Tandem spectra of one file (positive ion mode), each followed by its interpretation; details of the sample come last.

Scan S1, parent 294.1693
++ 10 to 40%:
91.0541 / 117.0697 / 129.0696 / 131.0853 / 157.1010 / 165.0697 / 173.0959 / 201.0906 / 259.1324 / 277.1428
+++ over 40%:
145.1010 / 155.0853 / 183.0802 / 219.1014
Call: Composition C16H24NO4+; not identified further. (p = 0.99). Retention time: 243 s.
Peak formulas, by exact mass: 277.1428 C16H21O4+ (NH3 lost); 259.1324 C16H19O3+ (H2O + NH3 lost); 219.1014 C13H15O3+ (C3H9NO lost); 201.0906 C13H13O2+ (C3H11NO2 lost); 183.0802 C13H11O+; 173.0959 C12H13O+; 165.0697 C13H9+; 157.1010 C12H13+; 155.0853 C12H11+; 145.1010 C11H13+; 131.0853 C10H11+; 129.0696 C10H9+; 117.0697 C9H9+; 91.0541 C7H7+

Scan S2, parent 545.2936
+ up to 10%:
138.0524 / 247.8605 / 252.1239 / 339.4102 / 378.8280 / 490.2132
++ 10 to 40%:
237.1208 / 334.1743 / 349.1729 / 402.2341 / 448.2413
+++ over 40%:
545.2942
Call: C26H42N4NaO7+; most likely C26H42N4O7 as [M+Na]+. No structure assigned. (p = 0.95). Retention time: 240 s.
Peak formulas, by exact mass: 545.2942 precursor; 448.2413 C21H35N3NaO6+ (C5H7NO lost); 252.1239 C13H18NO4+; 237.1208 C10H18N2NaO3+; 138.0524 C5H9NNaO2+

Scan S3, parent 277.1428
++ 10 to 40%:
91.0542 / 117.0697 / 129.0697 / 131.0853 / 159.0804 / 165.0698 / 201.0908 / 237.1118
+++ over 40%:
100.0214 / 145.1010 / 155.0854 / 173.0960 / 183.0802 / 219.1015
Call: Composition C16H21O4+; not identified further. (p = 0.99). Retention time: 243 s.
Peak formulas, by exact mass: 237.1118 C13H17O4+ (C3H4 lost); 219.1015 C13H15O3+ (C3H6O lost); 201.0908 C13H13O2+ (C3H8O2 lost); 183.0802 C13H11O+ (C3H10O3 lost); 173.0960 C12H13O+; 165.0698 C13H9+; 159.0804 C11H11O+; 155.0854 C12H11+; 145.1010 C11H13+; 131.0853 C10H11+; 129.0697 C10H9+; 117.0697 C9H9+; 91.0542 C7H7+

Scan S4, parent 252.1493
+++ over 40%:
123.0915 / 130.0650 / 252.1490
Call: C16H18N3+; most likely C16H17N3 as [M+H]+. No structure assigned. Class: Indoles and derivatives. (p = 0.98). Retention time: 242 s.
Ranked candidates for C16H17N3 [M+H]+: N-(1H-indol-3-ylmethyl)-1-pyridin-2-ylethanamine, CC(NCc1c[nH]c2ccccc12)c1ccccn1 (0.11); N-(1H-indol-3-ylmethyl)-2,6-dimethylpyridin-3-amine, Cc1ccc(NCc2c[nH]c3ccccc23)c(C)n1 (0.06); not listed (0.83)
Peak formulas, by exact mass: 252.1490 precursor; 130.0650 C9H8N+; 123.0915 C7H11N2+

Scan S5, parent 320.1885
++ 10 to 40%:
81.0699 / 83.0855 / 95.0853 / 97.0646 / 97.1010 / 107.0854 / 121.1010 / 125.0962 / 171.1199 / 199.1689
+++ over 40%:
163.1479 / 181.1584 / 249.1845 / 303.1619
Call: Composition C15H30NO4S+; not identified further. Class: Carboxylic acids and derivatives. (p = 1.00). Retention time: 241 s.
Peak formulas, by exact mass: 303.1619 C15H27O4S+ (NH3 lost); 199.1689 C12H23O2+; 181.1584 C12H21O+; 171.1199 C10H19S+; 163.1479 C12H19+; 125.0962 C8H13O+; 121.1010 C9H13+; 107.0854 C8H11+; 97.1010 C7H13+; 97.0646 C6H9O+; 95.0853 C7H11+; 83.0855 C6H11+; 81.0699 C6H9+

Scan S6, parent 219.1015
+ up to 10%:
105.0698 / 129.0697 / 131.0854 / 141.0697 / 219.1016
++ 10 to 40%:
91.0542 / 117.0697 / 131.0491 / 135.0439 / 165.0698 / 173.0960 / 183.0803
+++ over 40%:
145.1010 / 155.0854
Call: Composition C13H15O3+; not identified further. (p = 1.00). Retention time: 243 s.
Peak formulas, by exact mass: 219.1016 precursor; 183.0803 C13H11O+ (2 H2O lost); 173.0960 C12H13O+ (CH2O2 lost); 165.0698 C13H9+ (3 H2O lost); 155.0854 C12H11+ (CH2O2 + H2O lost); 145.1010 C11H13+ (C2H2O3 lost); 141.0697 C11H9+ (C2H6O3 lost); 135.0439 C8H7O2+ (C5H8O lost); 131.0854 C10H11+ (C3H4O3 lost); 131.0491 C9H7O+ (C4H8O2 lost); 129.0697 C10H9+ (C3H6O3 lost); 117.0697 C9H9+; 105.0698 C8H9+; 91.0542 C7H7+

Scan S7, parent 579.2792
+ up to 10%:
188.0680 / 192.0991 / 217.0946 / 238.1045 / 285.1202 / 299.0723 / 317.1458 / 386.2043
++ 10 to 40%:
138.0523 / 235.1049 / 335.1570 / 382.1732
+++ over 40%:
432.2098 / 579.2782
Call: C29H40N4NaO7+; most likely C29H40N4O7 as [M+Na]+. No structure assigned. Another ion of the same compound would help confirm this. (p = 0.92). Retention time: 247 s.
Peak formulas, by exact mass: 579.2782 precursor; 432.2098 C20H31N3NaO6+; 382.1732 C19H25N3NaO4+; 238.1045 C10H17NNaO4+; 235.1049 C10H16N2NaO3+; 217.0946 C10H14N2NaO2+; 192.0991 C9H15NNaO2+; 188.0680 C9H11NNaO2+; 138.0523 C5H9NNaO2+

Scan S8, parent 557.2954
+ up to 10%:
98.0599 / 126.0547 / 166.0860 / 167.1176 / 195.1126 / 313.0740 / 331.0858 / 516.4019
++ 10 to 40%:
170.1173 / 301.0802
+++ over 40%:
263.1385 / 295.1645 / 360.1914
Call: C29H41N4O7+; most likely C29H40N4O7 as [M+H]+. No structure assigned. (p = 0.98). Retention time: 248 s.
Peak formulas, by exact mass: 360.1914 C19H26N3O4+; 301.0802 C15H13N2O5+; 295.1645 C15H23N2O4+; 263.1385 C14H19N2O3+; 195.1126 C10H15N2O2+; 170.1173 C9H16NO2+; 126.0547 C6H8NO2+; 98.0599 C5H8NO+

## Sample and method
Sample origin: Pseudomonas
Mass spectrometer: Q Exactive
Preparation in this study: Crude Pseudomonas extract fractionated by SPE (20-100%) and numbered chromatographic fractions; LC-MS/MS on a Q Exactive.
Title: Fractions Pseudomonas
MassIVE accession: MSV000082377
